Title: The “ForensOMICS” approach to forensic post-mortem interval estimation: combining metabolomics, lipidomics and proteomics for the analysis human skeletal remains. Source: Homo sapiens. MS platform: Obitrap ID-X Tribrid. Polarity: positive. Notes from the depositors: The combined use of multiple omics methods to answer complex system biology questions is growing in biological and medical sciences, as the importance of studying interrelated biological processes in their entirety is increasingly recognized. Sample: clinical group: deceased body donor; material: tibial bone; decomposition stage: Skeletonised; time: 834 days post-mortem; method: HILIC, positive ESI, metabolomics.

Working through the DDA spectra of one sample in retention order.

{"id": 1, "energy": 35, "z": "1+", "selected_ion_mz": 173.1390, "rt_sec": 434, "mz_values": [57.0696, 58.0284, 100.0752, 113.1067, 114.0908, 156.1124, 173.1390], "intensity_values": [4.0, 54.3, 7.8, 18.3, 100.0, 6.2, 13.7], "label": ["C4H9+", "C2H4NO+", "C5H10NO+ (loss of C2H7N3)", "C6H13N2+ (loss of CH4N2O)", "C6H12NO+ (loss of CH5N3)", "C7H14N3O+ (loss of NH3)", "precursor"]}
Call: Ion C7H17N4O+, likely [M+H]+ of C7H16N4O; structure open.
Candidates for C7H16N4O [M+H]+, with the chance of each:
  5-(diaminomethylideneamino)-N-methylpentanamide, CNC(=O)CCCCN=C(N)N 0.43
  not listed 0.57

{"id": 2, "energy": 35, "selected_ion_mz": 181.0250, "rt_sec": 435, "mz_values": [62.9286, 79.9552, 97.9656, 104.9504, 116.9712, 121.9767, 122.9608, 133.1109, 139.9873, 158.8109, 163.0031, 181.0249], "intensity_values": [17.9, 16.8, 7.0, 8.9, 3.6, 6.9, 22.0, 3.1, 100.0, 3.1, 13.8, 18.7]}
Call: Unknown.

{"id": 3, "energy": 35, "z": "1+", "selected_ion_mz": 270.1074, "rt_sec": 435, "mz_values": [87.0819, 111.9712, 114.0544, 116.9835, 142.0494, 171.0755, 199.0706], "intensity_values": [13.7, 15.7, 85.6, 14.1, 77.2, 24.1, 100.0], "label": ["", "", "C5H8NO2+", "", "C6H8NO3+", "C7H11N2O3+ (loss of C4H5NO2)", "C8H11N2O4+ (loss of C3H5NO)"]}
Call: The ion is C11H16N3O5+.

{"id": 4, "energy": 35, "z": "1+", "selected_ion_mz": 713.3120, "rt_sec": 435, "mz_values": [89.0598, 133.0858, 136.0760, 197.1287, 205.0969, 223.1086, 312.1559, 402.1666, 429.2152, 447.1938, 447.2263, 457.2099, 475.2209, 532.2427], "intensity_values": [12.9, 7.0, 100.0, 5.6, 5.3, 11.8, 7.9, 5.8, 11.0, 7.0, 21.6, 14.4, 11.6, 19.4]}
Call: Not annotated.

{"id": 5, "energy": 35, "z": "1+", "selected_ion_mz": 369.1763, "rt_sec": 435, "mz_values": [70.0648, 82.0374, 84.9415, 98.0595, 116.0700, 126.0543, 169.0965, 173.0914, 176.2213, 185.8507, 197.0913, 254.1121, 266.9900, 302.0787], "intensity_values": [37.3, 23.4, 23.0, 100.0, 91.6, 61.7, 55.9, 82.7, 20.5, 22.4, 81.5, 30.3, 21.7, 21.2], "label": ["C4H8N+", "", "", "C5H8NO+", "C5H10NO2+", "C6H8NO2+", "C8H13N2O2+", "C7H13N2O3+", "", "", "C9H13N2O3+", "C11H16N3O4+", "", ""]}
Call: Ion C16H25N4O6+, likely [M+H]+ of C16H24N4O6; structure open.
Candidates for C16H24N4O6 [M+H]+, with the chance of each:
  CC(NC(=O)C1CCCN1C=O)C(=O)NCC(=O)N1CCCC1C(=O)O (in silico) 0.22
  not listed 0.78

{"id": 6, "energy": 35, "z": "1+", "selected_ion_mz": 118.0970, "rt_sec": 435, "mz_values": [58.0648, 59.0488, 59.0726, 72.0803, 76.0752, 118.0968], "intensity_values": [100.0, 5.1, 32.0, 10.5, 51.4, 33.5], "label": ["C3H8N+ (loss of CH4N2O)", "C3H7O+ (loss of CH5N3)", "", "", "C3H10NO+ (loss of CH2N2)", "precursor"]}
Call: Ion C4H12N3O+, likely [M+H]+ of C4H11N3O; structure open.
Candidates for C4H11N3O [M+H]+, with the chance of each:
  2-(3-hydroxypropyl)guanidine, N=C(N)NCCCO 0.44
  not listed 0.56

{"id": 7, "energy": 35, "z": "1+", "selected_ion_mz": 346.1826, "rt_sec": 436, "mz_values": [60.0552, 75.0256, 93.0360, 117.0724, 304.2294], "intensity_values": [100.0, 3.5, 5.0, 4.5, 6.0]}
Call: No confident match or formula.

{"id": 8, "energy": 35, "z": "1+", "selected_ion_mz": 309.2372, "rt_sec": 436, "mz_values": [59.0488, 76.0624, 81.9243, 84.0803, 89.9144, 102.0906, 113.9989, 115.8648, 142.1220, 160.1324, 257.8753, 289.8508, 296.9586], "intensity_values": [21.9, 4.1, 4.5, 11.7, 4.9, 6.1, 4.3, 8.2, 10.5, 100.0, 12.9, 4.3, 4.3], "label": ["C3H7O+", "", "", "C5H10N+", "", "C5H12NO+", "", "", "C8H16NO+", "C8H18NO2+", "", "", ""]}
Call: Ion C14H33N2O5+, likely [M+H]+ of C14H32N2O5; structure open.
Candidates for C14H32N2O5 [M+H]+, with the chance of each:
  CC(O)CN(CC[N+]([O-])(CC(C)O)CC(C)O)CC(C)O (in silico) 0.12
  CC(O)CN(CCN(CC(C)O)CC(O)CO)CC(C)O (in silico) 0.06
  not listed 0.82

{"id": 9, "energy": 35, "z": "1+", "selected_ion_mz": 116.0814, "rt_sec": 437, "mz_values": [55.0287, 56.0492, 57.0332, 60.0553, 69.0444, 70.0647, 72.0552, 74.0596, 98.0708, 116.0813], "intensity_values": [5.7, 5.9, 12.7, 17.6, 6.4, 4.5, 18.9, 7.6, 100.0, 79.3], "label": ["", "C3H6N+ (loss of CH4N2O)", "C3H5O+ (loss of CH5N3)", "", "", "", "", "C3H8NO+ (loss of CH2N2)", "C4H8N3+ (loss of H2O)", "precursor"]}
Call: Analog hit: 3-Guanidinopropionic acid | N=C(N)NCCC(=O)O | [M+H]+ | delta -15.9949 | -O. Ion C4H10N3O+, neutral C4H9N3O. The link is tentative.

{"id": 10, "energy": 35, "z": "1+", "selected_ion_mz": 126.0543, "rt_sec": 439, "mz_values": [53.0383, 54.0336, 55.0538, 56.0491, 56.9644, 70.0647, 71.0123, 80.0490, 81.0331, 84.9592, 97.0754, 98.0596, 108.0438, 126.0543], "intensity_values": [9.8, 2.9, 4.5, 5.6, 5.5, 3.9, 7.0, 5.3, 8.8, 6.9, 3.0, 3.3, 5.8, 100.0], "label": ["C4H5+ (loss of C2H3NO2)", "C3H4N+ (loss of C3H4O2)", "C4H7+ (loss of C2HNO2)", "C3H6N+ (loss of C3H2O2)", "", "C4H8N+ (loss of C2O2)", "C3H3O2+ (loss of C3H5N)", "C5H6N+ (loss of CH2O2)", "C5H5O+ (loss of CH3NO)", "", "", "C5H8NO+ (loss of CO)", "C6H6NO+ (loss of H2O)", "precursor"]}
Call: The ion is C6H8NO2+.

{"id": 11, "energy": 35, "z": "1+", "selected_ion_mz": 137.0705, "rt_sec": 439, "mz_values": [62.8913, 92.9522, 94.0395, 94.0646, 95.0598, 96.0438, 104.8921, 109.0077, 110.0343, 110.0595, 137.0703], "intensity_values": [8.8, 8.5, 9.9, 38.2, 22.0, 13.1, 7.7, 8.2, 16.9, 20.4, 100.0], "label": ["", "", "", "C6H8N+ (loss of HNCO)", "C5H7N2+ (loss of C2H2O)", "C5H6NO+ (loss of C2H3N)", "", "", "", "C6H8NO+ (loss of HCN)", "precursor"]}
Call: The ion is C7H9N2O+.

{"id": 12, "energy": 35, "z": "1+", "selected_ion_mz": 309.2371, "rt_sec": 440, "mz_values": [59.0488, 84.0802, 102.0908, 115.8646, 142.1218, 160.1324, 223.1169, 239.8645, 257.8744], "intensity_values": [9.5, 10.9, 5.4, 5.9, 9.7, 100.0, 3.7, 3.2, 6.3], "label": ["C3H7O+", "C5H10N+", "C5H12NO+", "", "C8H16NO+", "C8H18NO2+", "", "", ""]}
Call: Ion C14H33N2O5+, likely [M+H]+ of C14H32N2O5; structure open. Class: Organonitrogen compounds.
Candidates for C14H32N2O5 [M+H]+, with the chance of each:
  CC(O)CN(CC[N+]([O-])(CC(C)O)CC(C)O)CC(C)O (in silico) 0.12
  CC(O)CN(CCN(CC(C)O)CC(O)CO)CC(C)O (in silico) 0.06
  not listed 0.82

{"id": 13, "energy": 35, "z": "1+", "selected_ion_mz": 115.0862, "rt_sec": 440, "mz_values": [52.0270, 54.0335, 56.0491, 66.0478, 70.0647, 72.0805, 73.8831, 73.9916, 87.0636, 97.0755, 115.0860], "intensity_values": [9.8, 17.3, 22.1, 9.1, 39.8, 13.0, 10.6, 9.9, 10.0, 39.2, 100.0], "label": ["", "C3H4N+ (loss of C2H7NO)", "C3H6N+ (loss of C2H5NO)", "", "C4H8N+ (loss of CH3NO)", "C4H10N+ (loss of HNCO)", "", "", "", "C5H9N2+ (loss of H2O)", "precursor"]}
Call: The ion is C5H11N2O+. May be an in-source fragment.

{"id": 14, "energy": 35, "z": "1+", "selected_ion_mz": 313.1495, "rt_sec": 441, "mz_values": [70.0647, 86.0596, 98.0595, 126.0544, 130.0841, 165.8034, 188.1022, 211.1067, 239.1018, 284.9983, 296.1220], "intensity_values": [59.1, 11.4, 100.0, 44.8, 8.1, 7.0, 19.7, 25.4, 42.9, 6.9, 8.4], "label": ["C4H8N+", "C4H8NO+", "C5H8NO+", "C6H8NO2+", "", "", "C7H14N3O3+", "C10H15N2O3+", "C11H15N2O4+ (loss of C2H6N2O)", "", "C13H18N3O5+ (loss of NH3)"]}
Call: Ion C13H21N4O5+, likely [M+H]+ of C13H20N4O5; structure open.
Candidates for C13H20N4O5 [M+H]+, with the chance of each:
  NC(=O)CNC(=O)C1CC(O)CN1C(=O)C1CCCN1C=O (in silico) 0.20
  not listed 0.80

{"id": 15, "energy": 35, "z": "1+", "selected_ion_mz": 126.0543, "rt_sec": 442, "mz_values": [53.0383, 54.0335, 55.0540, 56.0491, 56.9645, 68.9967, 70.0648, 71.0123, 80.0490, 81.0330, 84.9592, 98.0595, 108.0438, 126.0544], "intensity_values": [6.8, 3.3, 2.8, 4.8, 3.5, 2.4, 3.2, 6.4, 3.8, 5.7, 4.7, 2.0, 4.8, 100.0], "label": ["C4H5+ (loss of C2H3NO2)", "C3H4N+ (loss of C3H4O2)", "C4H7+ (loss of C2HNO2)", "C3H6N+ (loss of C3H2O2)", "", "C3HO2+ (loss of C3H7N)", "C4H8N+ (loss of C2O2)", "C3H3O2+ (loss of C3H5N)", "C5H6N+ (loss of CH2O2)", "C5H5O+ (loss of CH3NO)", "", "C5H8NO+ (loss of CO)", "C6H6NO+ (loss of H2O)", "precursor"]}
Call: The ion is C6H8NO2+.

{"id": 16, "energy": 35, "z": "1+", "selected_ion_mz": 550.2493, "rt_sec": 442, "mz_values": [89.0592, 136.0751, 197.1279, 205.0965, 223.1069, 225.1226, 239.1013, 251.1018, 312.1541, 326.1331, 429.2123, 447.2230, 457.2078, 475.2183], "intensity_values": [11.2, 100.0, 6.1, 7.2, 24.2, 6.6, 8.3, 6.7, 8.0, 7.6, 17.7, 10.3, 9.4, 6.6], "label": ["C4H9O2+", "C8H10NO+", "C10H17N2O2+", "C11H13N2O2+", "C11H15N2O3+", "C11H17N2O3+", "C11H15N2O4+", "C12H15N2O4+", "C14H22N3O5+", "C14H20N3O6+", "", "", "", ""]}
Call: Ion C25H36N5O9+, likely [M+H]+ of C25H35N5O9; structure open.
Candidates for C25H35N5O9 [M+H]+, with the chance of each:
  CC(C)CC(NC(=O)C1CCC(=O)N1)C(=O)NC(CO)C(=O)NC(Cc1ccc(O)cc1)C(=O)NCC(=O)O (in silico) 0.12
  CCC(C)C(NC(=O)C1CCC(=O)N1)C(=O)NC(CO)C(=O)NC(Cc1ccc(O)cc1)C(=O)NCC(=O)O (in silico) 0.04
  not listed 0.84

{"id": 17, "energy": 35, "z": "1+", "selected_ion_mz": 115.0860, "rt_sec": 443, "mz_values": [53.0382, 54.0335, 55.0176, 55.0539, 56.0491, 68.0491, 70.0647, 80.0490, 97.0755, 98.0596, 115.0860], "intensity_values": [4.1, 30.0, 2.8, 5.5, 26.5, 2.0, 8.7, 7.0, 46.3, 2.5, 100.0], "label": ["C4H5+ (loss of CH6N2O)", "C3H4N+ (loss of C2H7NO)", "C3H3O+ (loss of C2H8N2)", "C4H7+ (loss of CH4N2O)", "C3H6N+ (loss of C2H5NO)", "C4H6N+ (loss of CH5NO)", "C4H8N+ (loss of CH3NO)", "C5H6N+ (loss of H2O + NH3)", "C5H9N2+ (loss of H2O)", "C5H8NO+ (loss of NH3)", "precursor"]}
Call: The ion is C5H11N2O+.

{"id": 18, "energy": 35, "z": "1+", "selected_ion_mz": 129.1016, "rt_sec": 443, "mz_values": [72.0803, 112.0752, 129.1016], "intensity_values": [100.0, 3.7, 41.6], "label": ["C4H10N+ (loss of C2H3NO)", "", "precursor"]}
Call: Ion C6H13N2O+, likely [M+H]+ of C6H12N2O; structure open.
Candidates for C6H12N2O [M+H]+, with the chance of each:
  2-amino-1-pyrrolidin-1-ylethanone, NCC(=O)N1CCCC1 0.32
  not listed 0.68

{"id": 19, "energy": 35, "z": "1+", "selected_ion_mz": 309.2371, "rt_sec": 444, "mz_values": [59.0487, 70.8891, 84.0803, 88.0260, 102.0909, 115.8645, 142.1219, 160.1325, 257.8756], "intensity_values": [10.6, 3.2, 12.8, 3.1, 4.7, 4.8, 15.8, 100.0, 10.2], "label": ["C3H7O+", "", "C5H10N+", "", "C5H12NO+", "", "C8H16NO+", "C8H18NO2+", ""]}
Call: Ion C14H33N2O5+, likely [M+H]+ of C14H32N2O5; structure open. Class: Organonitrogen compounds.
Candidates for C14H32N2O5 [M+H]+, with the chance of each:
  CC(O)CN(CC[N+]([O-])(CC(C)O)CC(C)O)CC(C)O (in silico) 0.12
  CC(O)CN(CCN(CC(C)O)CC(O)CO)CC(C)O (in silico) 0.06
  not listed 0.82

{"id": 20, "energy": 35, "z": "1+", "selected_ion_mz": 313.1496, "rt_sec": 444, "mz_values": [70.0647, 81.0696, 86.0596, 98.0595, 112.8407, 114.0546, 126.0543, 142.9844, 171.0756, 188.1022, 211.1072, 239.1016, 263.1405, 285.1548], "intensity_values": [52.0, 11.9, 15.7, 100.0, 10.3, 12.1, 56.6, 9.3, 11.4, 14.9, 22.5, 42.9, 9.6, 14.0], "label": ["C4H8N+", "C6H9+", "C4H8NO+", "C5H8NO+", "", "C5H8NO2+", "C6H8NO2+", "", "C7H11N2O3+", "C7H14N3O3+", "C10H15N2O3+", "C11H15N2O4+ (loss of C2H6N2O)", "", "C12H21N4O4+ (loss of CO)"]}
Call: Ion C13H21N4O5+, likely [M+H]+ of C13H20N4O5; structure open.
Candidates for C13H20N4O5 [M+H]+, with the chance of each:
  NC(=O)CNC(=O)C1CC(O)CN1C(=O)C1CCCN1C=O (in silico) 0.20
  not listed 0.80

{"id": 21, "energy": 35, "z": "1+", "selected_ion_mz": 143.1173, "rt_sec": 445, "mz_values": [56.0493, 59.9299, 60.0804, 84.0439, 84.0803, 98.0961, 118.9667, 143.1173], "intensity_values": [10.5, 10.4, 12.4, 46.9, 100.0, 5.8, 17.3, 75.3], "label": ["C3H6N+ (loss of C4H9NO)", "", "C3H10N+ (loss of C4H5NO)", "C4H6NO+ (loss of C3H9N)", "C5H10N+ (loss of C2H5NO)", "C6H12N+ (loss of CH3NO)", "", "precursor"]}
Call: The ion is C7H15N2O+.

{"id": 22, "energy": 35, "z": "1+", "selected_ion_mz": 173.1026, "rt_sec": 445, "mz_values": [60.0553, 69.0331, 72.0440, 86.0596, 97.0279, 110.0704, 111.0549, 113.0703, 114.0543, 128.0813, 141.0764, 142.0605, 156.1014, 173.1027], "intensity_values": [14.0, 36.6, 29.9, 92.7, 26.8, 10.1, 13.6, 68.0, 57.1, 22.0, 100.0, 42.7, 16.6, 20.2], "label": ["", "C4H5O+", "C3H6NO+", "C4H8NO+ (loss of C2H5N3O)", "", "C5H8N3+ (loss of CH5NO2)", "C5H7N2O+ (loss of CH6N2O)", "C5H9N2O+ (loss of CH4N2O)", "C5H8NO2+ (loss of CH5N3)", "C5H10N3O+ (loss of CH3NO)", "C5H9N4O+ (loss of CH4O)", "C5H8N3O2+ (loss of CH5N)", "", "precursor"]}
Call: Ion C6H13N4O2+, likely [M+H]+ of C6H12N4O2; structure open.

{"id": 23, "energy": 35, "z": "1+", "selected_ion_mz": 154.0969, "rt_sec": 445, "mz_values": [56.0492, 68.0491, 70.0647, 80.0491, 83.0599, 95.0599, 97.0755, 109.0753, 112.0863, 123.1046, 124.9747, 125.0704, 136.0866, 154.0968], "intensity_values": [5.3, 8.9, 43.9, 13.3, 7.0, 88.6, 100.0, 5.1, 16.5, 4.5, 5.4, 18.8, 6.7, 89.0], "label": ["C3H6N+ (loss of C4H6N2O)", "C4H6N+ (loss of C3H6N2O)", "C4H8N+ (loss of C3H4N2O)", "C5H6N+ (loss of C2H6N2O)", "C4H7N2+ (loss of C3H5NO)", "C5H7N2+ (loss of C2H5NO)", "C5H9N2+ (loss of C2H3NO)", "C6H9N2+ (loss of CH3NO)", "C5H10N3+ (loss of C2H2O)", "", "", "C6H9N2O+ (loss of CH3N)", "C7H10N3+ (loss of H2O)", "precursor"]}
Call: Ion C7H12N3O+, likely [M+H]+ of C7H11N3O; structure open.

{"id": 24, "energy": 35, "z": "1+", "selected_ion_mz": 159.1236, "rt_sec": 446, "mz_values": [55.0539, 58.0284, 60.0554, 72.0804, 97.0756, 99.0911, 100.0751, 114.1021, 115.0860, 117.1018, 142.0968, 159.1234], "intensity_values": [10.5, 12.0, 5.7, 20.6, 3.9, 10.8, 100.0, 6.1, 3.1, 3.7, 25.8, 32.9], "label": ["", "C2H4NO+", "", "C4H10N+ (loss of C2H5N3O)", "C5H9N2+ (loss of CH6N2O)", "C5H11N2+ (loss of CH4N2O)", "C5H10NO+ (loss of CH5N3)", "C5H12N3+ (loss of CH3NO)", "C5H11N2O+ (loss of CH4N2)", "C5H13N2O+ (loss of CH2N2)", "C6H12N3O+ (loss of NH3)", "precursor"]}
Call: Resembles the [M+H]+ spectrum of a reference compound (CCCCC(=O)NCCCCN=C(N)N, m/z 215.1866); the precursor differs by -C4H8. Likely C6H14N4O, observed as [M+H]+. The formula is firmer than the structure.

{"id": 25, "energy": 35, "z": "1+", "selected_ion_mz": 116.0814, "rt_sec": 446, "mz_values": [56.0491, 57.0333, 60.0552, 69.0443, 70.0648, 72.0552, 87.9747, 98.0707, 116.0813], "intensity_values": [12.8, 15.4, 21.5, 9.1, 27.7, 16.2, 7.6, 100.0, 95.2], "label": ["C3H6N+ (loss of CH4N2O)", "C3H5O+ (loss of CH5N3)", "", "C3H5N2+ (loss of CH5NO)", "", "", "", "C4H8N3+ (loss of H2O)", "precursor"]}
Call: Ion C4H10N3O+, likely [M+H]+ of C4H9N3O; structure open.
Candidates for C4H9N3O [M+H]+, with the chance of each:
  2-amino-1,4,5,6-tetrahydropyrimidin-6-ol, NC1=NCCC(O)N1 0.34
  2-(3-oxopropyl)guanidine, NC(N)=NCCC=O 0.04
  not listed 0.62

{"id": 26, "energy": 35, "z": "1+", "selected_ion_mz": 309.2374, "rt_sec": 447, "mz_values": [59.0487, 80.9189, 84.0803, 102.0907, 112.0953, 115.8646, 142.1221, 160.1324, 257.8753], "intensity_values": [14.2, 3.9, 9.1, 6.4, 3.2, 4.2, 11.3, 100.0, 8.1], "label": ["C3H7O+", "", "C5H10N+", "C5H12NO+", "", "", "C8H16NO+", "C8H18NO2+", ""]}
Call: Ion C14H33N2O5+, likely [M+H]+ of C14H32N2O5; structure open.
Candidates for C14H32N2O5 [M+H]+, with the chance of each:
  CC(O)CN(CC[N+]([O-])(CC(C)O)CC(C)O)CC(C)O (in silico) 0.12
  CC(O)CN(CCN(CC(C)O)CC(O)CO)CC(C)O (in silico) 0.06
  not listed 0.82

{"id": 27, "energy": 35, "z": "1+", "selected_ion_mz": 143.1174, "rt_sec": 448, "mz_values": [55.0540, 56.0492, 58.0648, 59.0726, 59.9299, 80.0491, 81.0695, 84.0439, 84.0803, 108.0802, 109.0643, 118.9668, 126.0908, 143.1172], "intensity_values": [6.8, 9.0, 100.0, 27.9, 7.4, 9.2, 8.5, 21.3, 29.7, 8.9, 6.1, 8.0, 95.7, 79.2], "label": ["C4H7+ (loss of C3H8N2O)", "C3H6N+ (loss of C4H9NO)", "C3H8N+ (loss of C4H7NO)", "", "", "C5H6N+ (loss of C2H9NO)", "C6H9+ (loss of CH6N2O)", "C4H6NO+ (loss of C3H9N)", "C5H10N+ (loss of C2H5NO)", "C7H10N+ (loss of H2O + NH3)", "", "", "C7H12NO+ (loss of NH3)", "precursor"]}
Call: The ion is C7H15N2O+.

{"id": 28, "energy": 35, "z": "1+", "selected_ion_mz": 154.0970, "rt_sec": 448, "mz_values": [70.0647, 80.0491, 82.0648, 95.0599, 97.0755, 109.0753, 125.0704, 154.0968], "intensity_values": [43.8, 7.3, 3.8, 14.7, 100.0, 4.8, 13.8, 60.4], "label": ["C4H8N+ (loss of C3H4N2O)", "C5H6N+ (loss of C2H6N2O)", "", "C5H7N2+ (loss of C2H5NO)", "C5H9N2+ (loss of C2H3NO)", "C6H9N2+ (loss of CH3NO)", "C6H9N2O+ (loss of CH3N)", "precursor"]}
Call: The ion is C7H12N3O+.

{"id": 29, "energy": 35, "z": "1+", "selected_ion_mz": 173.1028, "rt_sec": 448, "mz_values": [68.0491, 69.0331, 86.0595, 97.0279, 111.0548, 113.0703, 114.0543, 125.8596, 128.0812, 173.1027], "intensity_values": [11.1, 38.2, 100.0, 29.7, 11.8, 66.8, 98.1, 8.1, 26.4, 24.7], "label": ["C4H6N+", "C4H5O+", "C4H8NO+ (loss of C2H5N3O)", "", "C5H7N2O+ (loss of CH6N2O)", "C5H9N2O+ (loss of CH4N2O)", "C5H8NO2+ (loss of CH5N3)", "", "C5H10N3O+ (loss of CH3NO)", "precursor"]}
Call: Ion C6H13N4O2+, likely [M+H]+ of C6H12N4O2; structure open.
Candidates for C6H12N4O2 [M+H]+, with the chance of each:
  N=C(N)NCCCC(=O)C(N)=O (in silico) 0.14
  not listed 0.86

{"id": 30, "energy": 35, "z": "1+", "selected_ion_mz": 215.1382, "rt_sec": 449, "mz_values": [70.0647, 215.1382], "intensity_values": [100.0, 9.2], "label": ["C4H8N+", "precursor"]}
Call: The ion is C10H19N2O3+.

{"id": 31, "energy": 35, "z": "1+", "selected_ion_mz": 200.1386, "rt_sec": 449, "mz_values": [70.0647, 103.0860, 141.1016, 169.0964, 200.1387], "intensity_values": [100.0, 4.5, 11.7, 6.2, 3.5], "label": ["C4H8N+", "C4H11N2O+ (loss of C5H7NO)", "C7H13N2O+ (loss of C2H5NO)", "C8H13N2O2+ (loss of CH5N)", "precursor"]}
Call: The ion is C9H18N3O2+. Class: Carboxylic acids and derivatives.

{"id": 32, "energy": 35, "z": "1+", "selected_ion_mz": 116.0815, "rt_sec": 449, "mz_values": [70.0647, 98.0707, 101.0648, 116.0812], "intensity_values": [78.7, 100.0, 15.5, 70.5], "label": ["", "C4H8N3+ (loss of H2O)", "", "precursor"]}
Call: Ion C4H10N3O+, likely [M+H]+ of C4H9N3O; structure open.

{"id": 33, "energy": 35, "z": "1+", "selected_ion_mz": 129.1019, "rt_sec": 450, "mz_values": [70.0648, 72.0804, 112.0748, 129.1017], "intensity_values": [4.0, 100.0, 3.2, 50.1], "label": ["", "C4H10N+ (loss of C2H3NO)", "", "precursor"]}
Call: The ion is C6H13N2O+.
